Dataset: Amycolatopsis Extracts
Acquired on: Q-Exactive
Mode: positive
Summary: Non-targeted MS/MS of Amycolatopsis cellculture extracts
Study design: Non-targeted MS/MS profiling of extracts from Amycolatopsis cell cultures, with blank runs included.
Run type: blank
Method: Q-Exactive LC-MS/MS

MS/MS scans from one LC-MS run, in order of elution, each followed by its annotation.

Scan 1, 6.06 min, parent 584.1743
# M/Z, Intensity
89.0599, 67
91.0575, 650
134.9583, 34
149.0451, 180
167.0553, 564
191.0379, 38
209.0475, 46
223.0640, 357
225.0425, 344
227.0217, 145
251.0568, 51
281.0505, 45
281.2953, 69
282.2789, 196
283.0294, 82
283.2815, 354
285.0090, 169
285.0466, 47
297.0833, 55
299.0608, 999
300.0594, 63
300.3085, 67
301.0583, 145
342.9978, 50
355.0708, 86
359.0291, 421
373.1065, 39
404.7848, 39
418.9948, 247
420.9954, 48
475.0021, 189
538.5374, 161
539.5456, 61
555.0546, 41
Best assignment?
Unknown.

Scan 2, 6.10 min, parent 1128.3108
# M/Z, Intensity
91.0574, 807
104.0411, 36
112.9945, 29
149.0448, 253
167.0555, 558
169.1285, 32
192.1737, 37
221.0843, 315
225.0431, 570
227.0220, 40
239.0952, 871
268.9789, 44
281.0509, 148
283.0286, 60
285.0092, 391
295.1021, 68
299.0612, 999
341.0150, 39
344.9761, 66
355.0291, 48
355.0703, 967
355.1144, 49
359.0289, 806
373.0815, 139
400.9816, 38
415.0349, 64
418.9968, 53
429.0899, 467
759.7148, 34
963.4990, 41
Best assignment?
Unassigned.

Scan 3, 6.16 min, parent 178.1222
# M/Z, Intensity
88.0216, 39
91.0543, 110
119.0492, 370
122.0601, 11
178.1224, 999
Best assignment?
The ion is C11H16NO+. Confidence 1.00.
Annotated peaks: 91.0543 = C7H7+ (loss of C4H9NO); 119.0492 = C8H7O+ (loss of C3H9N); 178.1224 = C11H16NO+ (precursor)
Possible structures for C11H16NO [M]+ (probability): trimethyl(phenacyl)azanium, C[N+](C)(C)CC(=O)c1ccccc1: 0.15; (2-formylphenyl)methyl-trimethylazanium, C[N+](C)(C)Cc1ccccc1C=O: 0.05; other: 0.80

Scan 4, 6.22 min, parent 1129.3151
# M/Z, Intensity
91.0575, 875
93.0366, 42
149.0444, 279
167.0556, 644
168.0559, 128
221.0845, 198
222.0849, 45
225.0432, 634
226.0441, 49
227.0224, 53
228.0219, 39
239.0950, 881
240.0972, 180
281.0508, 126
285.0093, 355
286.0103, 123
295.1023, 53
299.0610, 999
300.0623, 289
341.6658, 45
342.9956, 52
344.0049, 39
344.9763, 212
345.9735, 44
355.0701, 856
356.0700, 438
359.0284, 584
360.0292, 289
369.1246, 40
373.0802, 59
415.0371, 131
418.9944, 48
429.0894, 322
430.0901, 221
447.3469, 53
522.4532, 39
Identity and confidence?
No annotation.

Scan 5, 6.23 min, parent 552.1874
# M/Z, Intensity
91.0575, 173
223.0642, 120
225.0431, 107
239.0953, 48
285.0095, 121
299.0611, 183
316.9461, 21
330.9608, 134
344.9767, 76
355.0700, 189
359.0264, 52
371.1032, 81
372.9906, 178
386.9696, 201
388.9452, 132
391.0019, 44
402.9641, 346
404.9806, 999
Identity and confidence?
No annotation.

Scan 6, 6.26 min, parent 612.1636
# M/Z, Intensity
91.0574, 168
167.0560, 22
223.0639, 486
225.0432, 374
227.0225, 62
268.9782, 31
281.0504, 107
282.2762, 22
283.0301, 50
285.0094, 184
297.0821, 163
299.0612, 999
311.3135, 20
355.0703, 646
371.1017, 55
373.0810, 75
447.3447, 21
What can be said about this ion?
No confident match or formula.

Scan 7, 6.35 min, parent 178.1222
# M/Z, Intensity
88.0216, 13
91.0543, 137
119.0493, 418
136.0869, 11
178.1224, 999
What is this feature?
The ion is C11H16NO+. Confidence 1.00.
Annotated peaks: 91.0543 = C7H7+ (loss of C4H9NO); 119.0493 = C8H7O+ (loss of C3H9N); 178.1224 = C11H16NO+ (precursor)
Possible structures for C11H16NO [M]+ (probability): [(E)-2-(4-hydroxyphenyl)ethenyl]-trimethylazanium, C[N+](C)(C)C=Cc1ccc(O)cc1: 0.12; trimethyl(phenacyl)azanium, C[N+](C)(C)CC(=O)c1ccccc1: 0.10; trimethyl-(4-methylbenzoyl)azanium, Cc1ccc(C(=O)[N+](C)(C)C)cc1: 0.06; (2-formylphenyl)methyl-trimethylazanium, C[N+](C)(C)Cc1ccccc1C=O: 0.05; other: 0.67

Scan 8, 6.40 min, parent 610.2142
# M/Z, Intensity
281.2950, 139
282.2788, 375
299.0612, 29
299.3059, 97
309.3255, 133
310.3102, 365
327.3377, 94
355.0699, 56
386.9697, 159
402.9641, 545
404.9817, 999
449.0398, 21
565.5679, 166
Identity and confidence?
Not annotated.

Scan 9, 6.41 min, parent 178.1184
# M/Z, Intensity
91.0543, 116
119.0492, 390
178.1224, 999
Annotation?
Unknown.

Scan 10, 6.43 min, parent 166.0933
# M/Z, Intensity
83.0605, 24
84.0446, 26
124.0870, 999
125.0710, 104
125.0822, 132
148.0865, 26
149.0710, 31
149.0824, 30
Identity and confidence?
Unknown.

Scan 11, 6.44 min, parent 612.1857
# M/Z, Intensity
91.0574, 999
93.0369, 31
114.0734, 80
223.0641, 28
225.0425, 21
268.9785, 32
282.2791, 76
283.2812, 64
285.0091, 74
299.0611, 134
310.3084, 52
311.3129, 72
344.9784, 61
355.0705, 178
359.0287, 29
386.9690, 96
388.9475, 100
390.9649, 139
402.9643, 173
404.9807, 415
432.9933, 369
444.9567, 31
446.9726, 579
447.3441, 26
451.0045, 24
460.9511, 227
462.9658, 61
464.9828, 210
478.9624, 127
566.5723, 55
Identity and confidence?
Not annotated.

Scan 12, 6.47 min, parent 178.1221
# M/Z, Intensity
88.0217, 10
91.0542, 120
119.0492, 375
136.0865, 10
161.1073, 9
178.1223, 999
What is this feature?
The ion is C11H16NO+. Confidence 1.00.
Annotated peaks: 91.0542 = C7H7+ (loss of C4H9NO); 119.0492 = C8H7O+ (loss of C3H9N); 178.1223 = C11H16NO+ (precursor)
Possible structures for C11H16NO [M]+ (probability): trimethyl(phenacyl)azanium, C[N+](C)(C)CC(=O)c1ccccc1: 0.15; (2-formylphenyl)methyl-trimethylazanium, C[N+](C)(C)Cc1ccccc1C=O: 0.05; other: 0.80

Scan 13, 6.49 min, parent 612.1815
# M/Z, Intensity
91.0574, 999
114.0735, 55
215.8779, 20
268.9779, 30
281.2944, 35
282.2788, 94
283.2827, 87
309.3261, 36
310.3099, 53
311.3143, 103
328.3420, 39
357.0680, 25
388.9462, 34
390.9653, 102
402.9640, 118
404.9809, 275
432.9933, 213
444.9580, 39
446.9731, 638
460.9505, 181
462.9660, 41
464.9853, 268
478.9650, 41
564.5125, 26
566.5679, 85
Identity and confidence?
No confident match or formula.

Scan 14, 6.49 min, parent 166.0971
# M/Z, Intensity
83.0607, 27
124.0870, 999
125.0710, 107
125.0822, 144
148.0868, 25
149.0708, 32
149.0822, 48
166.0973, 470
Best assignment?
Likely formula C8H11N3O ([M+H]+, ion C8H12N3O+). Confidence 0.89.
Annotated peaks: 124.0870 = C6H10N3+ (loss of C2H2O); 125.0710 = C6H9N2O+ (loss of C2H3N); 166.0973 = C8H12N3O+ (precursor)
Possible structures for C8H11N3O [M+H]+ (probability): N-(2,5-dimethylpyrimidin-4-yl)acetamide, CC(=O)Nc1nc(C)ncc1C (in silico): 0.09; CC(=O)Nc1cnc(C)nc1C (in silico): 0.04; CC(=O)Nc1nc(C)cnc1C (in silico): 0.04; other: 0.83

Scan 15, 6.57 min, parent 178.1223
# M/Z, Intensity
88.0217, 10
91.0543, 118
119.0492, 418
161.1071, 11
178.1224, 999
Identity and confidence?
The ion is C11H16NO+. Confidence 0.96.
Annotated peaks: 91.0543 = C7H7+ (loss of C4H9NO); 119.0492 = C8H7O+ (loss of C3H9N); 178.1224 = C11H16NO+ (precursor)

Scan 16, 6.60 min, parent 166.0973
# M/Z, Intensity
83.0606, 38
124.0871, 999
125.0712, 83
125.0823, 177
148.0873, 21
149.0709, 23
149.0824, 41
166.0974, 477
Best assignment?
Likely formula C8H11N3O ([M+H]+, ion C8H12N3O+). Confidence 0.89.
Annotated peaks: 124.0871 = C6H10N3+ (loss of C2H2O); 125.0712 = C6H9N2O+ (loss of C2H3N); 166.0974 = C8H12N3O+ (precursor)
Possible structures for C8H11N3O [M+H]+ (probability): N-(2,5-dimethylpyrimidin-4-yl)acetamide, CC(=O)Nc1nc(C)ncc1C (in silico): 0.09; CC(=O)Nc1cnc(C)nc1C (in silico): 0.04; CC(=O)Nc1nc(C)cnc1C (in silico): 0.04; other: 0.83

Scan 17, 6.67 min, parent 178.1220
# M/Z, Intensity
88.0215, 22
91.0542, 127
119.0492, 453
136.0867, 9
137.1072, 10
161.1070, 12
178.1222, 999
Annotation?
The ion is C11H16NO+. Confidence 0.96.
Annotated peaks: 91.0542 = C7H7+ (loss of C4H9NO); 119.0492 = C8H7O+ (loss of C3H9N); 178.1222 = C11H16NO+ (precursor)

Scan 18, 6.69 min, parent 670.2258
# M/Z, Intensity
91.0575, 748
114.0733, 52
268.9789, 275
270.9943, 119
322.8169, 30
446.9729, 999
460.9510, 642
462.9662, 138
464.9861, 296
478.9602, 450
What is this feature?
No confident match or formula.
